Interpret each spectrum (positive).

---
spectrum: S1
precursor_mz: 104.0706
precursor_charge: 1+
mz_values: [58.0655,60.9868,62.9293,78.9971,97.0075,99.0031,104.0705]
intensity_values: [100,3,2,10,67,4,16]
C4H10NO2+; most likely C4H9NO2 as [M+H]+. No structure assigned. Eluted at 1.2 min.
Structure candidates for C4H9NO2 [M+H]+, most likely first: 0.26 3-aminoisobutanoic acid, CC(CN)C(=O)O; 0.07 2-aminobutyric acid, CCC(N)C(=O)O; 0.07 Methyl L-alaninate, COC(=O)C(C)N; 0.60 something else
Fragment ions: 58.0655 C3H8N+ (CH2O2 lost); 104.0705 C4H10NO2+ precursor

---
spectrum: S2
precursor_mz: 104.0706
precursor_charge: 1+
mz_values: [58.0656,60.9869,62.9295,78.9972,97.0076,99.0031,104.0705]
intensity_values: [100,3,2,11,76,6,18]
C4H10NO2+; most likely C4H9NO2 as [M+H]+. No structure assigned. Eluted at 1.6 min.
Structure candidates for C4H9NO2 [M+H]+, most likely first: 0.26 3-aminoisobutanoic acid, CC(CN)C(=O)O; 0.07 2-aminobutyric acid, CCC(N)C(=O)O; 0.07 Methyl L-alaninate, COC(=O)C(C)N; 0.60 something else
Fragment ions: 58.0656 C3H8N+ (CH2O2 lost); 104.0705 C4H10NO2+ precursor

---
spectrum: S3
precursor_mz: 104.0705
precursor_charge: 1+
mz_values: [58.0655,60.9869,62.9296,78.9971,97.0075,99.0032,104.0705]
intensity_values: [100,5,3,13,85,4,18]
C4H10NO2+; most likely C4H9NO2 as [M+H]+. No structure assigned. Eluted at 2.3 min.
Structure candidates for C4H9NO2 [M+H]+, most likely first: 0.26 3-aminoisobutanoic acid, CC(CN)C(=O)O; 0.07 2-aminobutyric acid, CCC(N)C(=O)O; 0.07 Methyl L-alaninate, COC(=O)C(C)N; 0.60 something else
Fragment ions: 58.0655 C3H8N+ (CH2O2 lost); 104.0705 C4H10NO2+ precursor

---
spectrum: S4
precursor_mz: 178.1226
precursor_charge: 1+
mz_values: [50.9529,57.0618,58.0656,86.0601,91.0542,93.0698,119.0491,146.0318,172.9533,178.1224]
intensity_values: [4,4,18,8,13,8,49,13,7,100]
Ion formula C11H16NO+; adduct and structure open. Eluted at 2.9 min.
Structure candidates for C11H16NO [M]+, most likely first: 0.34 (3-formylphenyl)methyl-trimethylazanium, C[N+](C)(C)Cc1cccc(C=O)c1; 0.27 (2-formylphenyl)methyl-trimethylazanium, C[N+](C)(C)Cc1ccccc1C=O; 0.16 trimethyl(phenacyl)azanium, C[N+](C)(C)CC(=O)c1ccccc1; 0.04 (4-formylphenyl)methyl-trimethylazanium, C[N+](C)(C)Cc1ccc(C=O)cc1; 0.19 something else
Fragment ions: 58.0656 C3H8N+ (C8H8O lost); 86.0601 C4H8NO+ (C7H8 lost); 91.0542 C7H7+ (C4H9NO lost); 93.0698 C7H9+ (C4H7NO lost); 119.0491 C8H7O+ (C3H9N lost); 178.1224 C11H16NO+ precursor

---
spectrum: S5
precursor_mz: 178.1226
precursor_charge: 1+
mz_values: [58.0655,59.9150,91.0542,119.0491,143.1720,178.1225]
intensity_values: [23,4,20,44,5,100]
Ion formula C11H16NO+; adduct and structure open. Eluted at 3.7 min.
Structure candidates for C11H16NO [M]+, most likely first: 0.34 (3-formylphenyl)methyl-trimethylazanium, C[N+](C)(C)Cc1cccc(C=O)c1; 0.27 (2-formylphenyl)methyl-trimethylazanium, C[N+](C)(C)Cc1ccccc1C=O; 0.16 trimethyl(phenacyl)azanium, C[N+](C)(C)CC(=O)c1ccccc1; 0.04 (4-formylphenyl)methyl-trimethylazanium, C[N+](C)(C)Cc1ccc(C=O)cc1; 0.19 something else
Fragment ions: 58.0655 C3H8N+ (C8H8O lost); 91.0542 C7H7+ (C4H9NO lost); 119.0491 C8H7O+ (C3H9N lost); 178.1225 C11H16NO+ precursor

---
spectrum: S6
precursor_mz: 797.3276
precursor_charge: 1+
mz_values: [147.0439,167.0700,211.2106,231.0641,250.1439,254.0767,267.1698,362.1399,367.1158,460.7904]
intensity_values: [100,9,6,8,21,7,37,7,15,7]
No confident match or formula. Eluted at 4.5 min.

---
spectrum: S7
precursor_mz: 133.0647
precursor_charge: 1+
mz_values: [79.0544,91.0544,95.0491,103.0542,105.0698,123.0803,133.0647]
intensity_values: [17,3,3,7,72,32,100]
Ion formula C9H9O+; adduct and structure open. Eluted at 6.3 min.
Fragment ions: 79.0544 C6H7+ (C3H2O lost); 95.0491 C6H7O+ (C3H2 lost); 103.0542 C8H7+ (CH2O lost); 105.0698 C8H9+ (CO lost); 133.0647 C9H9O+ precursor

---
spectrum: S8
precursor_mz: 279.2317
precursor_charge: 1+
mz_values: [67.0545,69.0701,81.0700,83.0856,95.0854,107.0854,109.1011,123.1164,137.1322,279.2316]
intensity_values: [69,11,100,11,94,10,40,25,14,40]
Ion formula C18H31O2+; adduct and structure open. Eluted at 6.4 min.
Fragment ions: 67.0545 C5H7+; 69.0701 C5H9+; 81.0700 C6H9+ (C12H22O2 lost); 83.0856 C6H11+ (C12H20O2 lost); 95.0854 C7H11+ (C11H20O2 lost); 107.0854 C8H11+ (C10H20O2 lost); 109.1011 C8H13+ (C10H18O2 lost); 123.1164 C9H15+ (C9H16O2 lost); 137.1322 C10H17+ (C8H14O2 lost); 279.2316 C18H31O2+ precursor

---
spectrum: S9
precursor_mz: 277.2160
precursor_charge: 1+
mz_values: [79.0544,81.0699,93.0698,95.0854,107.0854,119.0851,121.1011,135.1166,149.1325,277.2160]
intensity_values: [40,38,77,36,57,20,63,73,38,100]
Ion formula C18H29O2+; adduct and structure open. Eluted at 6.4 min.
Fragment ions: 79.0544 C6H7+ (C12H22O2 lost); 81.0699 C6H9+ (C12H20O2 lost); 93.0698 C7H9+ (C11H20O2 lost); 95.0854 C7H11+ (C11H18O2 lost); 107.0854 C8H11+ (C10H18O2 lost); 119.0851 C9H11+ (C9H18O2 lost); 121.1011 C9H13+ (C9H16O2 lost); 135.1166 C10H15+ (C8H14O2 lost); 149.1325 C11H17+ (C7H12O2 lost); 277.2160 C18H29O2+ precursor

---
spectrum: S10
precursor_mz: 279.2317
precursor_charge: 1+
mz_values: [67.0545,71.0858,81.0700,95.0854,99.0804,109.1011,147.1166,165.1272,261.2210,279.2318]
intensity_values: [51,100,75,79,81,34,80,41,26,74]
Ion formula C18H31O2+; adduct and structure open. Eluted at 6.8 min.
Fragment ions: 67.0545 C5H7+; 71.0858 C5H11+; 81.0700 C6H9+ (C12H22O2 lost); 95.0854 C7H11+ (C11H20O2 lost); 99.0804 C6H11O+ (C12H20O lost); 109.1011 C8H13+ (C10H18O2 lost); 147.1166 C11H15+ (C7H16O2 lost); 165.1272 C11H17O+ (C7H14O lost); 261.2210 C18H29O+ (H2O lost); 279.2318 C18H31O2+ precursor

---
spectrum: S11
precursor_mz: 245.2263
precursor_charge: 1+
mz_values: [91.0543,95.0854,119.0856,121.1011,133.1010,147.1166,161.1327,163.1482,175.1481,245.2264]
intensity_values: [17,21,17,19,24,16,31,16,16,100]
Ion formula C18H29+; adduct and structure open. Eluted at 7.5 min.
Fragment ions: 91.0543 C7H7+ (C11H22 lost); 95.0854 C7H11+ (C11H18 lost); 119.0856 C9H11+ (C9H18 lost); 121.1011 C9H13+ (C9H16 lost); 133.1010 C10H13+ (C8H16 lost); 147.1166 C11H15+ (C7H14 lost); 161.1327 C12H17+ (C6H12 lost); 163.1482 C12H19+ (C6H10 lost); 175.1481 C13H19+ (C5H10 lost); 245.2264 C18H29+ precursor

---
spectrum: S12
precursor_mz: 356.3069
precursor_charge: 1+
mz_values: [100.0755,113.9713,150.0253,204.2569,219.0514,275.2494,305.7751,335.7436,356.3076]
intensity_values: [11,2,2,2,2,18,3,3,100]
Unknown. Eluted at 7.5 min.

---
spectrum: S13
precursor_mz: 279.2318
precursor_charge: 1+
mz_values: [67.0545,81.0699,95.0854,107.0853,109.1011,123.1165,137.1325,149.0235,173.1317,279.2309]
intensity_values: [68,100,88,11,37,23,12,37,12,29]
Ion formula C18H31O2+; adduct and structure open. Eluted at 7.7 min.
Fragment ions: 67.0545 C5H7+; 81.0699 C6H9+ (C12H22O2 lost); 95.0854 C7H11+ (C11H20O2 lost); 107.0853 C8H11+ (C10H20O2 lost); 109.1011 C8H13+ (C10H18O2 lost); 123.1165 C9H15+ (C9H16O2 lost); 137.1325 C10H17+ (C8H14O2 lost); 279.2309 C18H31O2+ precursor

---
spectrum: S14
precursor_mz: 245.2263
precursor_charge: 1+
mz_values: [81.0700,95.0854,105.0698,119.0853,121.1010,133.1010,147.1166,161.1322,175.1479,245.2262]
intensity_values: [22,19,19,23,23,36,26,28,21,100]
Ion formula C18H29+; adduct and structure open. Eluted at 7.9 min.
Fragment ions: 81.0700 C6H9+ (C12H20 lost); 95.0854 C7H11+ (C11H18 lost); 105.0698 C8H9+ (C10H20 lost); 119.0853 C9H11+ (C9H18 lost); 121.1010 C9H13+ (C9H16 lost); 133.1010 C10H13+ (C8H16 lost); 147.1166 C11H15+ (C7H14 lost); 161.1322 C12H17+ (C6H12 lost); 175.1479 C13H19+ (C5H10 lost); 245.2262 C18H29+ precursor

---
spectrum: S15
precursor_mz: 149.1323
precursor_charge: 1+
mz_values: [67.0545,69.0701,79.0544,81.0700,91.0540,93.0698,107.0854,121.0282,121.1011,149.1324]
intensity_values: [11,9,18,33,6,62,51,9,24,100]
Ion formula C11H17+; adduct and structure open. Eluted at 8.0 min.
Fragment ions: 67.0545 C5H7+ (C6H10 lost); 69.0701 C5H9+ (C6H8 lost); 79.0544 C6H7+ (C5H10 lost); 81.0700 C6H9+ (C5H8 lost); 91.0540 C7H7+ (C4H10 lost); 93.0698 C7H9+ (C4H8 lost); 107.0854 C8H11+ (C3H6 lost); 121.1011 C9H13+ (C2H4 lost); 149.1324 C11H17+ precursor

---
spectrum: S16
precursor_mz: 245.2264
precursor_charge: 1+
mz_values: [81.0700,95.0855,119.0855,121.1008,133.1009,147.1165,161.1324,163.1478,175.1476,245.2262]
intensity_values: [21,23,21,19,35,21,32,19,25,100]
Ion formula C18H29+; adduct and structure open. Eluted at 8.5 min.
Fragment ions: 81.0700 C6H9+ (C12H20 lost); 95.0855 C7H11+ (C11H18 lost); 119.0855 C9H11+ (C9H18 lost); 121.1008 C9H13+ (C9H16 lost); 133.1009 C10H13+ (C8H16 lost); 147.1165 C11H15+ (C7H14 lost); 161.1324 C12H17+ (C6H12 lost); 163.1478 C12H19+ (C6H10 lost); 175.1476 C13H19+ (C5H10 lost); 245.2262 C18H29+ precursor

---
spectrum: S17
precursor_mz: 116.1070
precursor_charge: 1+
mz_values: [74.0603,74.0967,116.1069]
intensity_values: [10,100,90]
Ion formula C6H14NO+; adduct and structure open. Eluted at 10.1 min.
Fragment ions: 74.0603 C3H8NO+ (C3H6 lost); 74.0967 C4H12N+ (C2H2O lost); 116.1069 C6H14NO+ precursor

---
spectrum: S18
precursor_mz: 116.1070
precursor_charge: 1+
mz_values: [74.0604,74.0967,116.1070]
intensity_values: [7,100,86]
Ion formula C6H14NO+; adduct and structure open. Eluted at 10.5 min.
Fragment ions: 74.0604 C3H8NO+ (C3H6 lost); 74.0967 C4H12N+ (C2H2O lost); 116.1070 C6H14NO+ precursor

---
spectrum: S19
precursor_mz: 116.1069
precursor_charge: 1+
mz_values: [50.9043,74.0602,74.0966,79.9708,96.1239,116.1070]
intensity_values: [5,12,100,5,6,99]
Ion formula C6H14NO+; adduct and structure open. Eluted at 10.9 min.
Fragment ions: 74.0602 C3H8NO+ (C3H6 lost); 74.0966 C4H12N+ (C2H2O lost); 116.1070 C6H14NO+ precursor

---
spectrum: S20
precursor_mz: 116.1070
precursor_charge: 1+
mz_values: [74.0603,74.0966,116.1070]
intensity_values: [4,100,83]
Ion formula C6H14NO+; adduct and structure open. Eluted at 11.7 min.
Fragment ions: 74.0603 C3H8NO+ (C3H6 lost); 74.0966 C4H12N+ (C2H2O lost); 116.1070 C6H14NO+ precursor

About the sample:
Source given for the study: environmental samples
Acquired on: Q Exactive
Preparation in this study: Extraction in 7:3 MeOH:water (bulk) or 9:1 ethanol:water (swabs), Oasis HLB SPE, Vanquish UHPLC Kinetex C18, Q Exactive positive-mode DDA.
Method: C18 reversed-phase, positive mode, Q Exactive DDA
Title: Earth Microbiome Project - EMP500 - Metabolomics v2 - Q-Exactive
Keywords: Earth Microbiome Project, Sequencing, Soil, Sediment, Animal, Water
